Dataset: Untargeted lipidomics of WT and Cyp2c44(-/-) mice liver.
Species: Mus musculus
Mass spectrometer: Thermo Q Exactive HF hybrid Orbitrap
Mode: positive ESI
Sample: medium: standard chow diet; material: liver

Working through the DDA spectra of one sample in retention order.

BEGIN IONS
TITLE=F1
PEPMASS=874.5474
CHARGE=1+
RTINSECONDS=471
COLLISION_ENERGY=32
598.4906 7
597.4873 100
575.5032 4 C37H67O4+
311.2574 23 C19H35O3+
203.1791 4 C15H23+
184.0729 52 C5H15NO4P+
135.1168 4 C10H15+
124.9995 6 C2H6O4P+
121.1011 6
119.0853 6 C9H11+
109.1009 6 C8H13+
105.0697 5 C8H9+
97.1010 5 C7H13+
95.0854 12 C7H11+
93.0697 8 C7H9+
91.0541 9 C7H7+
86.0963 11
83.0854 7 C6H11+
81.0698 13 C6H9+
79.0541 8 C6H7+
69.0698 9 C5H9+
67.0542 12 C5H7+
END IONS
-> Composition C45H81NO13P+; not identified further. Class: Glycerophospholipids. (p = 0.96)

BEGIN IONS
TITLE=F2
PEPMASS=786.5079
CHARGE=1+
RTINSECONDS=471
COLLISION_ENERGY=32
786.5023 6 C45H73NO8P+ (precursor)
646.4899 7
645.4879 100 C43H65O4+
184.0728 23 C5H15NO4P+
145.1009 5 C11H13+
135.1165 5 C10H15+
133.1007 5 C10H13+
131.0852 9 C10H11+
121.1009 8
119.0852 8 C9H11+
117.0696 7 C9H9+
109.1009 5 C8H13+
107.0853 8 C8H11+
105.0697 11 C8H9+
95.0854 12 C7H11+
93.0697 20 C7H9+
91.0541 19 C7H7+
86.0962 4 C5H12N+
81.0697 15 C6H9+
79.0541 19 C6H7+
69.0697 4 C5H9+
67.0542 19 C5H7+
END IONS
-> Composition C45H73NO8P+; not identified further. Class: Glycerophospholipids. (p = 1.00)

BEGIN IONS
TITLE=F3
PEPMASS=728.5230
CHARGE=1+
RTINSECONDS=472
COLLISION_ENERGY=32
728.5226 24 C40H75NO8P+ (precursor)
184.0728 100 C5H15NO4P+
124.9995 10 C2H6O4P+
86.0963 20 C5H12N+
60.0808 4 C3H10N+
END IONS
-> phosphatidylcholine; PC 32:3; C40H74NO8P; [M+H]+. Sum composition; the individual chains are not resolved.

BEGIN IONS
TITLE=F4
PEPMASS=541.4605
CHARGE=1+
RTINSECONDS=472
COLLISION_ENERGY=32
541.4602 16 C36H61O3+ (precursor)
523.4509 8 C36H59O2+ loss of H2O
285.2209 41 C20H29O+
267.2103 100 C20H27+
215.1791 13 C16H23+
211.1473 16 C16H19+
197.1323 15 C15H17+
189.1633 8 C14H21+
175.1474 10 C13H19+
173.1321 9 C13H17+
159.1166 11 C12H15+
145.1010 11 C11H13+
133.1009 10 C10H13+
123.1163 8
119.0851 11 C9H11+
109.1011 9 C8H13+
109.0646 11 C7H9O+
95.0851 11 C7H11+
95.0490 54 C6H7O+
93.0697 9 C7H9+
81.0699 9 C6H9+
69.0697 9 C5H9+
END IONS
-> Composition C36H61O3+; not identified further. (p = 0.91).
Ranked candidates for C36H60O3 [M+H]+: CCCCCCCCCCCCCCCC(=O)OCC=C(C)C=CC=C(C)C=CC12OC1(C)CCCC2(C)C 0.16; something else 0.84

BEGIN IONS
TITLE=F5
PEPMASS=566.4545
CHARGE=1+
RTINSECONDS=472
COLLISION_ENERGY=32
566.4535 75 C30H65NO6P+ (precursor)
549.5224 4
184.0727 16 C5H15NO4P+
124.9995 11 C2H6O4P+
109.1007 2
104.1067 100 C5H14NO+
86.0962 18 C5H12N+
71.0854 2
71.0728 2
62.9366 2
60.0808 7 C3H10N+
57.0700 2
END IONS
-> Likely formula C30H64NO6P ([M+H]+, ion C30H65NO6P+). Class: Glycerophospholipids. (p = 0.94)

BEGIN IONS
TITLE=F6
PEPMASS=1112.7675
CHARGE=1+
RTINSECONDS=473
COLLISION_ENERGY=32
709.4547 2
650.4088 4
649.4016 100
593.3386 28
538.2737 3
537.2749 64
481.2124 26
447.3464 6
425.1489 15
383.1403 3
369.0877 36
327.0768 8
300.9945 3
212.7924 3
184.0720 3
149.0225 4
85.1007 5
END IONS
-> No annotation.

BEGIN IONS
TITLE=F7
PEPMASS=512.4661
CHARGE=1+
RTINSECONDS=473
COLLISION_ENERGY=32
512.4659 100 C31H62NO4+ (precursor)
453.3936 3
144.1016 3
85.0282 92 C4H5O2+
60.0808 10 C3H10N+
57.0700 3
56.9384 3
END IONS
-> Lipid: CAR 24:0 (C31H61NO4, [M+H]+). Branching and the place of the chain on the backbone are not determined.

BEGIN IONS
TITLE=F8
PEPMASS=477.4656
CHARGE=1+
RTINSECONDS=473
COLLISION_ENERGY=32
477.4657 76 C32H61O2+ (precursor)
459.4554 15 C32H59O+ loss of H2O
193.1939 8 C14H25+
165.1636 8 C12H21+
151.1477 42 C11H19+
137.1320 23 C10H17+
127.1112 8 C8H15O+
125.1321 8 C9H17+
123.1165 41
111.1165 17 C8H15+
109.1009 100 C8H13+
97.1010 26 C7H13+
95.0854 46 C7H11+
85.1010 7 C6H13+
85.0646 35 C5H9O+
83.0853 33 C6H11+
81.0697 23 C6H9+
71.0854 14 C5H11+
69.0698 45 C5H9+
67.0542 15 C5H7+
57.0699 18 C4H9+
55.0543 14 C4H7+
END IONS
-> Composition C32H61O2+; not identified further. (p = 0.92)

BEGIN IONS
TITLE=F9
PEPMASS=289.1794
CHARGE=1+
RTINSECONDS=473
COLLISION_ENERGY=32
289.1794 5 C18H25O3+ (precursor)
149.0230 18 C8H5O3+
99.1167 3
85.1010 89 C6H13+
71.0854 100 C5H11+
57.0699 92 C4H9+
END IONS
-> Composition C18H25O3+; not identified further. This ion alone may not settle the call. (p = 0.97)

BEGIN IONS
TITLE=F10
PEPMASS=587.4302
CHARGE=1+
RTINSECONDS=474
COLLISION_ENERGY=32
587.4283 53 C36H59O6+ (precursor)
331.1898 35 C20H27O4+
299.1998 11 C20H27O2+
163.0749 14 C10H11O2+
151.0752 10 C9H11O2+
137.0958 17 C9H13O+
135.0801 18 C9H11O+
133.0644 100 C9H9O+
123.1165 52
123.0802 14
121.1010 21
109.1011 17 C8H13+
109.0645 18 C7H9O+
107.0853 19 C8H11+
105.0696 42 C8H9+
95.0853 22 C7H11+
95.0490 10 C6H7O+
93.0697 17 C7H9+
91.0541 11 C7H7+
81.0698 22 C6H9+
79.0541 15 C6H7+
67.0541 13 C5H7+
END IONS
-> Composition C36H59O6+; not identified further. (p = 0.92)

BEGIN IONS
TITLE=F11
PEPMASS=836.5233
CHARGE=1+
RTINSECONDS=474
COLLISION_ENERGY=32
836.5214 7 C49H75NO8P+ (precursor)
696.5072 10
695.5036 100 C47H67O4+
385.2725 3
184.0729 7 C5H15NO4P+
159.1165 3
145.1009 5 C11H13+
143.0853 3
133.1007 4 C10H13+
131.0851 9 C10H11+
129.0696 4 C10H9+
119.0853 9 C9H11+
117.0696 9 C9H9+
107.0853 5 C8H11+
105.0696 11 C8H9+
95.0853 7 C7H11+
95.0489 4
93.0697 13 C7H9+
91.0540 25 C7H7+
81.0697 9 C6H9+
79.0541 17 C6H7+
67.0541 15 C5H7+
END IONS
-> Composition C49H75NO8P+; not identified further. Class: Glycerophospholipids. (p = 1.00)

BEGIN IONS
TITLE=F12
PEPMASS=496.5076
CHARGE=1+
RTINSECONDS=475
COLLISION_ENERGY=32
480.4843 6
479.4813 100 C32H63O2+ loss of NH3
191.1785 2
165.1636 3
151.1477 8 C11H19+
137.1320 6 C10H17+
127.1115 3
125.1320 6 C9H17+
123.1165 11
111.1165 14 C8H15+
109.1009 18 C8H13+
97.1010 17 C7H13+
95.0853 13 C7H11+
85.1009 5 C6H13+
85.0644 2
83.0854 16 C6H11+
81.0698 7 C6H9+
71.0855 7 C5H11+
69.0698 34 C5H9+
67.0542 2
57.0700 10 C4H9+
55.0543 7 C4H7+
END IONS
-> Composition C32H66NO2+; not identified further. (p = 0.99)

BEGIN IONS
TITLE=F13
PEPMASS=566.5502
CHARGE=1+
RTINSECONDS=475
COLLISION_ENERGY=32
549.5228 100 C36H69O3+ loss of NH3
531.5126 43 C36H67O2+ loss of H2O + NH3
513.5038 7 C36H65O+ loss of 2 H2O + NH3
511.2612 12
184.0727 15
151.1478 13 C11H19+
137.1321 8 C10H17+
124.9995 10
123.1165 17
111.1166 13 C8H15+
111.0802 8 C7H11O+
109.1009 32 C8H13+
104.1068 93
97.1011 18 C7H13+
95.0854 18 C7H11+
86.0962 16
83.0854 17 C6H11+
81.0699 10 C6H9+
71.0855 9 C5H11+
69.0698 29 C5H9+
60.0807 8
57.0699 16 C4H9+
END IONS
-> Tentative composition C36H72NO3+. (p = 0.78)

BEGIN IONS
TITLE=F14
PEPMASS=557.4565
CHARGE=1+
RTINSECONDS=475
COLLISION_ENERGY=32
557.4543 24 C36H61O4+ (precursor)
539.4422 3
301.2158 41 C20H29O2+
283.2050 7 C20H27O+
221.1534 16 C14H21O2+
191.1421 3
175.1113 3
145.1010 6 C11H13+
137.0955 5 C9H13O+
127.1114 19 C8H15O+
123.1162 3
119.0852 3
109.1009 100 C8H13+
107.0855 3
95.0855 6 C7H11+
95.0489 4
93.0697 5 C7H9+
81.0698 5 C6H9+
71.0490 3
69.0698 6 C5H9+
67.0541 11 C5H7+
57.0700 3
END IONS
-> Composition C36H61O4+; not identified further. (p = 0.96)

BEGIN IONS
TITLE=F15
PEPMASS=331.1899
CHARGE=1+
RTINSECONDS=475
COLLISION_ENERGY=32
331.1893 100 C20H27O4+ (precursor)
163.0752 15 C10H11O2+
137.0955 12 C9H13O+
135.0798 14 C9H11O+
133.0644 86 C9H9O+
123.1166 44
123.0795 9
121.1007 13
119.0850 9 C9H11+
109.1009 12 C8H13+
109.0647 20 C7H9O+
107.0854 20 C8H11+
105.0698 45 C8H9+
95.0855 27 C7H11+
95.0488 24 C6H7O+
93.0697 23 C7H9+
91.0539 14 C7H7+
85.0644 10 C5H9O+
81.0699 24 C6H9+
79.0542 16 C6H7+
67.0541 12 C5H7+
55.0543 12 C4H7+
END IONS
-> Composition C20H27O4+; not identified further. (p = 0.99)

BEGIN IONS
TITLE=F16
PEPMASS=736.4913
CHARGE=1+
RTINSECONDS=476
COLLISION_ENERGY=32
736.4893 6 C41H71NO8P+ (precursor)
596.4748 7
595.4716 100 C39H63O4+
311.2577 20 C19H35O3+
135.1164 5 C10H15+
131.0852 6 C10H11+
121.1010 7
119.0853 5 C9H11+
117.0697 5 C9H9+
109.1010 5 C8H13+
107.0854 6 C8H11+
105.0698 5 C8H9+
97.1011 4 C7H13+
95.0854 12 C7H11+
93.0698 11 C7H9+
91.0541 12 C7H7+
83.0854 7 C6H11+
81.0698 14 C6H9+
79.0541 11 C6H7+
69.0698 11 C5H9+
67.0542 14 C5H7+
55.0543 6 C4H7+
END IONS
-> Level 3: PE 36:6 | C41H70NO8P | [M+H]+.

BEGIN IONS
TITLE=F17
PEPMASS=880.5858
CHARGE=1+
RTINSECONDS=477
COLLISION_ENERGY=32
880.5862 26 C52H83NO8P+ (precursor)
184.0728 100 C5H15NO4P+
124.9995 13 C2H6O4P+
86.0962 20 C5H12N+
END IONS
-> [M+H]+ of PC 44:11, C52H82NO8P (rule-based lipid annotation).

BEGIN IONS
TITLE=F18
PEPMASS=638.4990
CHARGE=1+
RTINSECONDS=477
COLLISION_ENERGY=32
365.2322 12 C21H33O5+
347.2213 100 C21H31O4+
179.1062 12 C11H15O2+
149.0958 13 C10H13O+
135.0801 14 C9H11O+
123.1165 81
123.0802 18
121.1009 16
119.0853 20 C9H11+
109.1010 29 C8H13+
109.0646 13 C7H9O+
107.0852 15 C8H11+
95.0854 35 C7H11+
95.0491 20 C6H7O+
93.0697 19 C7H9+
91.0539 14 C7H7+
83.0854 12 C6H11+
83.0491 16 C5H7O+
81.0698 31 C6H9+
69.0698 15 C5H9+
67.0542 16 C5H7+
57.0700 16 C4H9+
END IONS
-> Likely formula C37H64O7 ([M+NH4]+, ion C37H68NO7+). (p = 0.95)

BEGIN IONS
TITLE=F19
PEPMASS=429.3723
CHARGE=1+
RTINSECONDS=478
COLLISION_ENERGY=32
429.3718 100 C29H49O2+ (precursor)
411.3629 2
233.1531 2
219.1380 4 C14H19O2+
205.1218 7 C13H17O2+
191.1060 7 C12H15O2+
187.1116 2
177.0905 8 C11H13O2+
175.1113 3 C12H15O+
165.0907 64 C10H13O2+
163.1114 13 C11H15O+
149.0958 7 C10H13O+
137.0960 3 C9H13O+
135.0801 2
109.1011 3 C8H13+
95.0854 4 C7H11+
85.1011 4 C6H13+
83.0854 2
81.0698 3 C6H9+
71.0854 8 C5H11+
69.0698 2
57.0700 10 C4H9+
END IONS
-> Composition C29H49O2+; not identified further. Class: Prenol lipids. (p = 0.99)

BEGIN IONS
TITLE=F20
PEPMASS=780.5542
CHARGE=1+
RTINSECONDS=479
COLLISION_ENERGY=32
780.5543 20 C44H79NO8P+ (precursor)
185.0762 2
184.0728 100 C5H15NO4P+
124.9995 11 C2H6O4P+
86.0963 18 C5H12N+
60.0808 4
END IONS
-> Lipid: PC 36:5 (C44H78NO8P, [M+H]+).

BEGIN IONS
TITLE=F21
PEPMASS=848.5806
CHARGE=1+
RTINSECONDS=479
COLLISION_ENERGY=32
848.5812 41 C48H83NO9P+ (precursor)
184.0728 100 C5H15NO4P+
124.9995 14 C2H6O4P+
86.0963 23 C5H12N+
71.0729 2
60.0808 5 C3H10N+
END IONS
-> Likely formula C48H82NO9P ([M+H]+, ion C48H83NO9P+). Class: Glycerophospholipids. (p = 0.95)

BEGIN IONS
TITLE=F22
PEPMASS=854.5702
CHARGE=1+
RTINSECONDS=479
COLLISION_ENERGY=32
854.5704 24 C50H81NO8P+ (precursor)
184.0729 100 C5H15NO4P+
124.9995 13 C2H6O4P+
86.0963 22 C5H12N+
60.0808 5 C3H10N+
END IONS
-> Fragments are those of a phosphatidylcholine. Mass fits PC 42:10, C50H80NO8P, as [M+H]+. Sum composition; the individual chains are not resolved.

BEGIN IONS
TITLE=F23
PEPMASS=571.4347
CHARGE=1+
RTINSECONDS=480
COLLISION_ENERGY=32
571.4346 100 C36H59O5+ (precursor)
553.4232 9 C36H57O4+ loss of H2O
333.2053 8 C20H29O4+
325.2739 12 C20H37O3+
315.1950 23 C20H27O3+
297.1846 22 C20H25O2+
201.1268 16 C14H17O+
173.0956 8 C12H13O+
161.0957 7 C11H13O+
137.0956 15 C9H13O+
135.0804 9 C9H11O+
133.1007 9 C10H13+
119.0853 11 C9H11+
109.1010 16 C8H13+
107.0854 8 C8H11+
95.0854 15 C7H11+
95.0489 10 C6H7O+
81.0699 9 C6H9+
71.0855 7 C5H11+
69.0698 12 C5H9+
67.0541 10 C5H7+
57.0700 9 C4H9+
END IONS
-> Tentative composition C36H59O5+. (p = 0.70)

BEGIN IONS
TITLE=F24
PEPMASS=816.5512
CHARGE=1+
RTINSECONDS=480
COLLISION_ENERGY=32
816.5555 22 C47H79NO8P+ (precursor)
184.0728 100 C5H15NO4P+
124.9995 13 C2H6O4P+
86.0963 22 C5H12N+
60.0808 5 C3H10N+
END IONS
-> Level 4: C47H79NO8P+.

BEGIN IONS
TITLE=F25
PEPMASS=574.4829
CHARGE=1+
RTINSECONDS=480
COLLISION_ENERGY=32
557.4539 15 C36H61O4+ loss of NH3
301.2158 34 C20H29O2+
300.2033 17
299.1996 15 C20H27O2+
221.1529 14 C14H21O2+
135.0802 15 C9H11O+
133.1007 16 C10H13+
127.1112 17 C8H15O+
121.1008 18
119.0853 21 C9H11+
109.1010 100 C8H13+
107.0853 22 C8H11+
95.0854 46 C7H11+
95.0491 27 C6H7O+
93.0698 22 C7H9+
83.0854 27 C6H11+
81.0698 45 C6H9+
71.0854 17 C5H11+
69.0698 30 C5H9+
67.0542 38 C5H7+
57.0699 27 C4H9+
55.0544 20 C4H7+
END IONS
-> Likely formula C36H60O4 ([M+NH4]+, ion C36H64NO4+). (p = 0.98)
